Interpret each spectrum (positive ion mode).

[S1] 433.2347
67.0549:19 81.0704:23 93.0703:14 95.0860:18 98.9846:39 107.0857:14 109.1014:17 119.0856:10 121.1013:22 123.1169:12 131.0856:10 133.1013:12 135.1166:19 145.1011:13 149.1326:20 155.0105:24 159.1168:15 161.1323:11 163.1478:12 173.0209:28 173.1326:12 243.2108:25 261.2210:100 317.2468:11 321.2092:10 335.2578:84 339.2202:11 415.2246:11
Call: C21H38O7P+; most likely C21H37O7P as [M+H]+. No structure assigned. Eluted at 14.5 min.
Peak assignments: 67.0549: C5H7+; 81.0704: C6H9+; 93.0703: C7H9+; 95.0860: C7H11+; 98.9846: H4O4P+; 107.0857: C8H11+; 109.1014: C8H13+; 119.0856: C9H11+; 121.1013: C9H13+; 123.1169: C9H15+; 131.0856: C10H11+; 133.1013: C10H13+; 135.1166: C10H15+; 145.1011: C11H13+; 149.1326: C11H17+; 155.0105: C3H8O5P+; 159.1168: C12H15+; 161.1323: C12H17+; 163.1478: C12H19+; 173.0209: C3H10O6P+; 173.1326: C13H17+; 243.2108: C18H27+; 261.2210: C18H29O+; 335.2578: C21H35O3+ loss of H3PO4; 415.2246: C21H36O6P+ loss of H2O

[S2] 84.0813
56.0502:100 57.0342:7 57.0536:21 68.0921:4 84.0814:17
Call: Ion formula C5H10N+; adduct and structure open. Eluted at 14.6 min.
Peak assignments: 56.0502: C3H6N+ loss of C2H4; 84.0814: C5H10N+ (precursor)
Ranked candidates for C5H9N [M+H]+: Pentanenitrile, CCCCC#N, p=0.18; 2-methyl-3-methylideneazetidine, C=C1CNC1C, p=0.04; other, p=0.78

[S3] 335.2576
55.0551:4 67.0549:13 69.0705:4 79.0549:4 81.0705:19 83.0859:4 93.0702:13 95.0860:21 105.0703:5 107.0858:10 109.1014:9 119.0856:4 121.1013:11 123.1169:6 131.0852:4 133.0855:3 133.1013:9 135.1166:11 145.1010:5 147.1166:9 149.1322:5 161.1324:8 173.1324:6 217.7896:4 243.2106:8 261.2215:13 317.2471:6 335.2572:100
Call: Ion formula C21H35O3+; adduct and structure open. Eluted at 14.6 min.
Peak assignments: 55.0551: C4H7+; 67.0549: C5H7+; 69.0705: C5H9+; 79.0549: C6H7+; 81.0705: C6H9+; 83.0859: C6H11+; 93.0702: C7H9+; 95.0860: C7H11+; 105.0703: C8H9+; 107.0858: C8H11+; 109.1014: C8H13+; 119.0856: C9H11+; 121.1013: C9H13+; 123.1169: C9H15+; 131.0852: C10H11+; 133.1013: C10H13+; 135.1166: C10H15+; 145.1010: C11H13+; 147.1166: C11H15+; 149.1322: C11H17+; 161.1324: C12H17+; 173.1324: C13H17+; 243.2106: C18H27+ loss of C3H8O3; 261.2215: C18H29O+ loss of C3H6O2; 335.2572: C21H35O3+ (precursor)

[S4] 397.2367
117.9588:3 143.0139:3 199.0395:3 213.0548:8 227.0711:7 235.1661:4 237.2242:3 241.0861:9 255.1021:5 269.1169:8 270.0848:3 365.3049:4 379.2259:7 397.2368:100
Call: Ion formula C25H33O4+; adduct and structure open. Eluted at 14.7 min.
Peak assignments: 199.0395: C12H7O3+; 213.0548: C13H9O3+; 227.0711: C14H11O3+; 241.0861: C15H13O3+; 255.1021: C16H15O3+; 269.1169: C17H17O3+; 397.2368: C25H33O4+ (precursor)
Ranked candidates for C25H32O4 [M+H]+: CC(C)=CCCC(C)CCc1c(O)cc(C=CC2=CC=CCC2)c(C(=O)O)c1O, p=0.08; CC(C)=CCCCC(C)=CCCC1(C)Oc2oc3ccccc3c(=O)c2CC1O (in silico), p=0.03; other, p=0.89

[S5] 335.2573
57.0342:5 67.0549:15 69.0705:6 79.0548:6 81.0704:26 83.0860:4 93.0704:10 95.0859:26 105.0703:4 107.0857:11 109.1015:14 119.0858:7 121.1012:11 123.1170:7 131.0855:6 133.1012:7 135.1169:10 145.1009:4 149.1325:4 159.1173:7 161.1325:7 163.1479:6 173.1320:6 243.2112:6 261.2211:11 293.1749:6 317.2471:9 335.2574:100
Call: Ion formula C21H35O3+; adduct and structure open. Eluted at 14.9 min.
Peak assignments: 57.0342: C3H5O+; 67.0549: C5H7+; 69.0705: C5H9+; 79.0548: C6H7+; 81.0704: C6H9+; 83.0860: C6H11+; 93.0704: C7H9+; 95.0859: C7H11+; 105.0703: C8H9+; 107.0857: C8H11+; 109.1015: C8H13+; 119.0858: C9H11+; 121.1012: C9H13+; 123.1170: C9H15+; 131.0855: C10H11+; 133.1012: C10H13+; 135.1169: C10H15+; 145.1009: C11H13+; 149.1325: C11H17+; 159.1173: C12H15+; 161.1325: C12H17+; 163.1479: C12H19+; 173.1320: C13H17+; 243.2112: C18H27+ loss of C3H8O3; 261.2211: C18H29O+ loss of C3H6O2; 335.2574: C21H35O3+ (precursor)

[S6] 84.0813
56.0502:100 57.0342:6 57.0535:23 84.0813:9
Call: Ion formula C5H10N+; adduct and structure open. Eluted at 14.9 min.
Peak assignments: 56.0502: C3H6N+ loss of C2H4; 84.0813: C5H10N+ (precursor)
Ranked candidates for C5H9N [M+H]+: Pentanenitrile, CCCCC#N, p=0.18; 2-methyl-3-methylideneazetidine, C=C1CNC1C, p=0.04; other, p=0.78

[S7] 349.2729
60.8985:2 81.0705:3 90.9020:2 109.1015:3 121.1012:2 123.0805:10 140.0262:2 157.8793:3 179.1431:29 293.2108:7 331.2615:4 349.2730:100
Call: Ion formula C22H37O3+; adduct and structure open. Eluted at 15.0 min.
Peak assignments: 81.0705: C6H9+; 109.1015: C8H13+; 121.1012: C9H13+; 123.0805: C8H11O+; 179.1431: C12H19O+; 293.2108: C18H29O3+ loss of C4H8; 349.2730: C22H37O3+ (precursor)

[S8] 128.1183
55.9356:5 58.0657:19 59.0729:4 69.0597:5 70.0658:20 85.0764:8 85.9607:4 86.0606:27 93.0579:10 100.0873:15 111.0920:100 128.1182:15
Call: Ion formula C6H14N3+; adduct and structure open. Eluted at 15.1 min.
Peak assignments: 58.0657: C3H8N+ loss of C3H6N2; 70.0658: C4H8N+ loss of C2H6N2; 85.0764: C4H9N2+ loss of C2H5N; 100.0873: C4H10N3+ loss of C2H4; 111.0920: C6H11N2+ loss of NH3; 128.1182: C6H14N3+ (precursor)
Ranked candidates for C6H13N3 [M+H]+: 3-(3-aminopropylamino)propanenitrile, N#CCCNCCCN, p=0.10; (2-methyl-1,4,5,6-tetrahydropyrimidin-6-yl)methanamine, CC1=NCCC(CN)N1, p=0.06; other, p=0.84

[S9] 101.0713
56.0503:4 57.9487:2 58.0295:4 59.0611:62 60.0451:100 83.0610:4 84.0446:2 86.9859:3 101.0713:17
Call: Ion formula C4H9N2O+; adduct and structure open. Eluted at 15.1 min.
Peak assignments: 59.0611: C2H7N2+ loss of C2H2O; 60.0451: C2H6NO+ loss of C2H3N; 83.0610: C4H7N2+ loss of H2O; 101.0713: C4H9N2O+ (precursor)

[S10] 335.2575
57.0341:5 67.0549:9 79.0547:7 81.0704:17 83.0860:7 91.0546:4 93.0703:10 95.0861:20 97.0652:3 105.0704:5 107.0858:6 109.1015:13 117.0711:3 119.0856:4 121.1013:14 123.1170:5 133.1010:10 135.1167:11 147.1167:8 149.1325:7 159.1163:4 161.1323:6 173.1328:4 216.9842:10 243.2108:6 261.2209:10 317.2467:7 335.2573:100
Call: Ion formula C21H35O3+; adduct and structure open. Eluted at 15.1 min.
Peak assignments: 57.0341: C3H5O+; 67.0549: C5H7+; 79.0547: C6H7+; 81.0704: C6H9+; 83.0860: C6H11+; 91.0546: C7H7+; 93.0703: C7H9+; 95.0861: C7H11+; 97.0652: C6H9O+; 105.0704: C8H9+; 107.0858: C8H11+; 109.1015: C8H13+; 117.0711: C9H9+; 119.0856: C9H11+; 121.1013: C9H13+; 123.1170: C9H15+; 133.1010: C10H13+; 135.1167: C10H15+; 147.1167: C11H15+; 149.1325: C11H17+; 161.1323: C12H17+; 173.1328: C13H17+; 243.2108: C18H27+ loss of C3H8O3; 335.2573: C21H35O3+ (precursor)

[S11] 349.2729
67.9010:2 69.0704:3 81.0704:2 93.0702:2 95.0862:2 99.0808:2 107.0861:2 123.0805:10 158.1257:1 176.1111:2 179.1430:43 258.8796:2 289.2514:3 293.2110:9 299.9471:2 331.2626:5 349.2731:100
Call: Ion formula C22H37O3+; adduct and structure open. Eluted at 15.2 min.
Peak assignments: 69.0704: C5H9+; 81.0704: C6H9+; 93.0702: C7H9+; 95.0862: C7H11+; 123.0805: C8H11O+; 179.1430: C12H19O+; 293.2110: C18H29O3+ loss of C4H8; 349.2731: C22H37O3+ (precursor)

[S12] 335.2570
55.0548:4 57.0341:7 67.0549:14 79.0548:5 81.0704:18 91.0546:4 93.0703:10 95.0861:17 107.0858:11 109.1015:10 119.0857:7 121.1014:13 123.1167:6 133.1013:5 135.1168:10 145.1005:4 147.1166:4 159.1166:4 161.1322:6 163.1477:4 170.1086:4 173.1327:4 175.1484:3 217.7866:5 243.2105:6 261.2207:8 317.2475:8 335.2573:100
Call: Ion formula C21H35O3+; adduct and structure open. Eluted at 15.3 min.
Peak assignments: 55.0548: C4H7+; 57.0341: C3H5O+; 67.0549: C5H7+; 79.0548: C6H7+; 81.0704: C6H9+; 91.0546: C7H7+; 93.0703: C7H9+; 95.0861: C7H11+; 107.0858: C8H11+; 109.1015: C8H13+; 119.0857: C9H11+; 121.1014: C9H13+; 123.1167: C9H15+; 133.1013: C10H13+; 135.1168: C10H15+; 147.1166: C11H15+; 159.1166: C12H15+; 161.1322: C12H17+; 163.1477: C12H19+; 170.1086: C13H14+•; 173.1327: C13H17+; 175.1484: C13H19+; 243.2105: C18H27+ loss of C3H8O3; 317.2475: C21H33O2+ loss of H2O; 335.2573: C21H35O3+ (precursor)

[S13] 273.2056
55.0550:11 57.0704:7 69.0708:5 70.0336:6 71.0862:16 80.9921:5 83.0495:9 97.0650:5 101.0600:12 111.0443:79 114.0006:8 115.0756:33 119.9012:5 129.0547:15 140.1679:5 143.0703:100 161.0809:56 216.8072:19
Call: C15H29O4+; most likely C15H28O4 as [M+H]+. No structure assigned. Likely class: Fatty Acyls. Eluted at 15.3 min.
Peak assignments: 55.0550: C4H7+; 57.0704: C4H9+; 69.0708: C5H9+; 71.0862: C5H11+; 83.0495: C5H7O+; 97.0650: C6H9O+; 101.0600: C5H9O2+; 111.0443: C6H7O2+; 115.0756: C6H11O2+; 129.0547: C6H9O3+; 143.0703: C7H11O3+; 161.0809: C7H13O4+

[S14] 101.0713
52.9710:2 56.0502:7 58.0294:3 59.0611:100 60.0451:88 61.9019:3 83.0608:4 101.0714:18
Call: Ion formula C4H9N2O+; adduct and structure open. Eluted at 15.4 min.
Peak assignments: 56.0502: C3H6N+ loss of CH3NO; 59.0611: C2H7N2+ loss of C2H2O; 60.0451: C2H6NO+ loss of C2H3N; 83.0608: C4H7N2+ loss of H2O; 101.0714: C4H9N2O+ (precursor)

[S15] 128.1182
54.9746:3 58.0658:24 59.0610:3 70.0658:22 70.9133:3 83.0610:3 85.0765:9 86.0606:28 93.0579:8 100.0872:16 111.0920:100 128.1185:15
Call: Ion formula C6H14N3+; adduct and structure open. Eluted at 15.5 min.
Peak assignments: 58.0658: C3H8N+ loss of C3H6N2; 70.0658: C4H8N+ loss of C2H6N2; 85.0765: C4H9N2+ loss of C2H5N; 100.0872: C4H10N3+ loss of C2H4; 111.0920: C6H11N2+ loss of NH3; 128.1185: C6H14N3+ (precursor)
Ranked candidates for C6H13N3 [M+H]+: 3-(3-aminopropylamino)propanenitrile, N#CCCNCCCN, p=0.10; (2-methyl-1,4,5,6-tetrahydropyrimidin-6-yl)methanamine, CC1=NCCC(CN)N1, p=0.06; other, p=0.84

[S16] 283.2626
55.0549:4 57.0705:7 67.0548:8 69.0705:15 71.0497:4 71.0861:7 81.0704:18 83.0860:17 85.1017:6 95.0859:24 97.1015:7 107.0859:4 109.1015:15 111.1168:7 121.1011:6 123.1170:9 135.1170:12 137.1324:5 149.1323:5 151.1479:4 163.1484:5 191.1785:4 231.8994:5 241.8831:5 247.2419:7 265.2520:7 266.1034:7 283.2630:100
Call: C18H35O2+; most likely C18H34O2 as [M+H]+. No structure assigned. Eluted at 15.5 min.
Peak assignments: 55.0549: C4H7+; 57.0705: C4H9+; 67.0548: C5H7+; 69.0705: C5H9+; 71.0497: C4H7O+; 71.0861: C5H11+; 81.0704: C6H9+; 83.0860: C6H11+; 85.1017: C6H13+; 95.0859: C7H11+; 97.1015: C7H13+; 107.0859: C8H11+; 109.1015: C8H13+; 111.1168: C8H15+; 121.1011: C9H13+; 123.1170: C9H15+; 135.1170: C10H15+; 137.1324: C10H17+; 149.1323: C11H17+; 151.1479: C11H19+; 247.2419: C18H31+ loss of 2 H2O; 283.2630: C18H35O2+ (precursor)

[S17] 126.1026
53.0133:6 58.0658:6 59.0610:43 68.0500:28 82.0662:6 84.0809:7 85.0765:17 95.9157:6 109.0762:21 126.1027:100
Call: Ion formula C6H12N3+; adduct and structure open. Eluted at 15.5 min.
Peak assignments: 53.0133: C2HN2+ loss of C4H11N; 58.0658: C3H8N+ loss of C3H4N2; 59.0610: C2H7N2+ loss of C4H5N; 68.0500: C4H6N+ loss of C2H6N2; 82.0662: C5H8N+ loss of CH4N2; 84.0809: C5H10N+ loss of CH2N2; 85.0765: C4H9N2+ loss of C2H3N; 109.0762: C6H9N2+ loss of NH3; 126.1027: C6H12N3+ (precursor)

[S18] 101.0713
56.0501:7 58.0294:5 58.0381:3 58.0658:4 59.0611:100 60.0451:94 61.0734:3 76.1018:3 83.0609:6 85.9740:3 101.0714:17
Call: Ion formula C4H9N2O+; adduct and structure open. Eluted at 15.6 min.
Peak assignments: 56.0501: C3H6N+ loss of CH3NO; 58.0294: C2H4NO+ loss of C2H5N; 59.0611: C2H7N2+ loss of C2H2O; 60.0451: C2H6NO+ loss of C2H3N; 83.0609: C4H7N2+ loss of H2O; 101.0714: C4H9N2O+ (precursor)

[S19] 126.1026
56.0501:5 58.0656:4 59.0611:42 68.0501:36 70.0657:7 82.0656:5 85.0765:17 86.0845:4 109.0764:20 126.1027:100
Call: Ion formula C6H12N3+; adduct and structure open. Eluted at 15.7 min.
Peak assignments: 56.0501: C3H6N+ loss of C3H6N2; 58.0656: C3H8N+ loss of C3H4N2; 59.0611: C2H7N2+ loss of C4H5N; 68.0501: C4H6N+ loss of C2H6N2; 70.0657: C4H8N+ loss of C2H4N2; 82.0656: C5H8N+ loss of CH4N2; 85.0765: C4H9N2+ loss of C2H3N; 109.0764: C6H9N2+ loss of NH3; 126.1027: C6H12N3+ (precursor)

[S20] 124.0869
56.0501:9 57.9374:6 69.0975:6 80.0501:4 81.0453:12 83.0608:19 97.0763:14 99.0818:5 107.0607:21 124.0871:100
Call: Ion formula C6H10N3+; adduct and structure open. Eluted at 15.8 min.
Peak assignments: 56.0501: C3H6N+ loss of C3H4N2; 80.0501: C5H6N+ loss of CH4N2; 81.0453: C4H5N2+ loss of C2H5N; 83.0608: C4H7N2+ loss of C2H3N; 97.0763: C5H9N2+ loss of HCN; 107.0607: C6H7N2+ loss of NH3; 124.0871: C6H10N3+ (precursor)

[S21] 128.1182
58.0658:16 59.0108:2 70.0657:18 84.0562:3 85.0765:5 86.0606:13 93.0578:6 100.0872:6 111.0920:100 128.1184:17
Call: Ion formula C6H14N3+; adduct and structure open. Eluted at 15.8 min.
Peak assignments: 58.0658: C3H8N+ loss of C3H6N2; 70.0657: C4H8N+ loss of C2H6N2; 85.0765: C4H9N2+ loss of C2H5N; 100.0872: C4H10N3+ loss of C2H4; 111.0920: C6H11N2+ loss of NH3; 128.1184: C6H14N3+ (precursor)
Ranked candidates for C6H13N3 [M+H]+: 3-(3-aminopropylamino)propanenitrile, N#CCCNCCCN, p=0.10; (2-methyl-1,4,5,6-tetrahydropyrimidin-6-yl)methanamine, CC1=NCCC(CN)N1, p=0.06; other, p=0.84

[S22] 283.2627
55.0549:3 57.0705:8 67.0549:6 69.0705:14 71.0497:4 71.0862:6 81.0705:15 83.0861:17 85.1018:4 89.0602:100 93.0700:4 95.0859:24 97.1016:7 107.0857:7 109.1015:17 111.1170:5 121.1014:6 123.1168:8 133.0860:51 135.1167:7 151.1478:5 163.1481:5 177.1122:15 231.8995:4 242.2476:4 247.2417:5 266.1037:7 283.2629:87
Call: Ion formula C18H35O2+; adduct and structure open. Eluted at 15.8 min.
Peak assignments: 57.0705: C4H9+; 67.0549: C5H7+; 69.0705: C5H9+; 71.0862: C5H11+; 81.0705: C6H9+; 83.0861: C6H11+; 95.0859: C7H11+; 97.1016: C7H13+; 107.0857: C8H11+; 109.1015: C8H13+; 111.1170: C8H15+; 121.1014: C9H13+; 123.1168: C9H15+; 135.1167: C10H15+; 151.1478: C11H19+; 283.2629: C18H35O2+ (precursor)

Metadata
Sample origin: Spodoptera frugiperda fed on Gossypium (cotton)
Acquired on: Q Exactive
Preparation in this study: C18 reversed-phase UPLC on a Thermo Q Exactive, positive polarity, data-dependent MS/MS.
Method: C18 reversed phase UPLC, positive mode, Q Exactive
Material: larval faeces
Title: Massive Cotton pos gutcontent faeces
